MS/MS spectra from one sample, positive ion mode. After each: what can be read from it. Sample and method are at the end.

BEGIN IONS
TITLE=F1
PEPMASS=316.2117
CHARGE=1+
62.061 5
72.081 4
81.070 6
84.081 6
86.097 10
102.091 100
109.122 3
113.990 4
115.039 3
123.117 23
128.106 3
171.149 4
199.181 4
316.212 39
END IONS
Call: C16H30NO5+; most likely C16H29NO5 as [M+H]+. No structure assigned. Class: Fatty Acyls. Retention 115 s.
Peaks:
62.061: C2H8NO+
72.081: C4H10N+
81.070: C6H9+
84.081: C5H10N+
86.097: C5H12N+
102.091: C5H12NO+
123.117: C9H15+ (C7H15NO5 lost)
316.212: C16H30NO5+ precursor
Structure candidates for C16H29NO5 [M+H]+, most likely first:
COC(=O)CCC(=O)OCCN1C(C)(C)CC(O)CC1(C)C (10%)
CC1(C)CC(OC(=O)CCCC(=O)O)CC(C)(C)N1CCO (in silico) (4%)
COC(=O)CCC(=O)OC1CC(C)(C)N(CCO)C(C)(C)C1 (in silico) (4%)
not listed (82%)

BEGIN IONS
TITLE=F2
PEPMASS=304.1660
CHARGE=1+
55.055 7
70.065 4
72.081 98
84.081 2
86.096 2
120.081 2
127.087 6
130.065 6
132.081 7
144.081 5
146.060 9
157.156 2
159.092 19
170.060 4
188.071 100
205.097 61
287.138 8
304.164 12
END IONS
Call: Putatively Val-trp (C16H21N3O3, [M+H]+): c1ccc2[nH]cc(CC(NC(=O)C(N)C(C)C)C(=O)O)c2c1. Retention 142 s.
Peaks:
55.055: C4H7+
70.065: C4H8N+
72.081: C4H10N+ valine immonium
84.081: C5H10N+
86.096: C5H12N+
120.081: C8H10N+ (C8H12N2O3 lost)
127.087: C6H11N2O+ (C10H11NO2 lost)
130.065: C9H8N+ indolylmethyl (quinolinium)
132.081: C9H10N+ from *Cc1c[nH]c2ccccc12
144.081: C10H10N+ (C6H12N2O3 lost)
146.060: C9H8NO+ (C7H14N2O2 lost)
159.092: C10H11N2+ tryptophan immonium
170.060: C11H8NO+ (C5H14N2O2 lost)
188.071: C11H10NO2+ from *C(Cc1c[nH]c2ccccc12)C(=O)O
205.097: C11H13N2O2+ from *NC(Cc1c[nH]c2ccccc12)C(=O)O
287.138: C16H19N2O3+ (NH3 lost)
304.164: C16H22N3O3+ precursor

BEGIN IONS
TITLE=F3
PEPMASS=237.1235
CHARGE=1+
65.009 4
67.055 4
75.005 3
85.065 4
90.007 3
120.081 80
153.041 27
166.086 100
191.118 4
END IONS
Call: C12H17N2O3+; most likely C12H16N2O3 as [M+H]+. No structure assigned. Class: Carboxylic acids and derivatives. Retention 59 s.
Peaks:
120.081: C8H10N+ (C4H7NO3 lost)
166.086: C9H12NO2+ (C3H5NO lost)
191.118: C11H15N2O+ (CH2O2 lost)
Structure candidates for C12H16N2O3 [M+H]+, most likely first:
Ala-phe, CC(N)C(=O)NC(Cc1ccccc1)C(=O)O (30%)
not listed (70%)

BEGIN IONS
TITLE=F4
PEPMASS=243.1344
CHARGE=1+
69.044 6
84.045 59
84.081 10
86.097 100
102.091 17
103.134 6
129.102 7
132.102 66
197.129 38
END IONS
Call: Ion formula C11H19N2O4+; adduct and structure open. Class: Carboxylic acids and derivatives. Retention 138 s.
Peaks:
84.045: C4H6NO+ (C7H13NO3 lost)
84.081: C5H10N+ (C6H9NO4 lost)
86.097: C5H12N+ (C6H7NO4 lost)
102.091: C5H12NO+ (C6H7NO3 lost)
129.102: C6H13N2O+ (C5H6O3 lost)
132.102: C6H14NO2+ (C5H5NO2 lost)
197.129: C10H17N2O2+ (CH2O2 lost)

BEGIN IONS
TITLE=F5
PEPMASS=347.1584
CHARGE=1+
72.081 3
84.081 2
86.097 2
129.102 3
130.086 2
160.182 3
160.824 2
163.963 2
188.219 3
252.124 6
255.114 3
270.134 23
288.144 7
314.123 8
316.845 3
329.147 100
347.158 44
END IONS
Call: Unassigned. Retention 129 s.

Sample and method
Source given for the study: environmental samples
MS platform: Q Exactive
Study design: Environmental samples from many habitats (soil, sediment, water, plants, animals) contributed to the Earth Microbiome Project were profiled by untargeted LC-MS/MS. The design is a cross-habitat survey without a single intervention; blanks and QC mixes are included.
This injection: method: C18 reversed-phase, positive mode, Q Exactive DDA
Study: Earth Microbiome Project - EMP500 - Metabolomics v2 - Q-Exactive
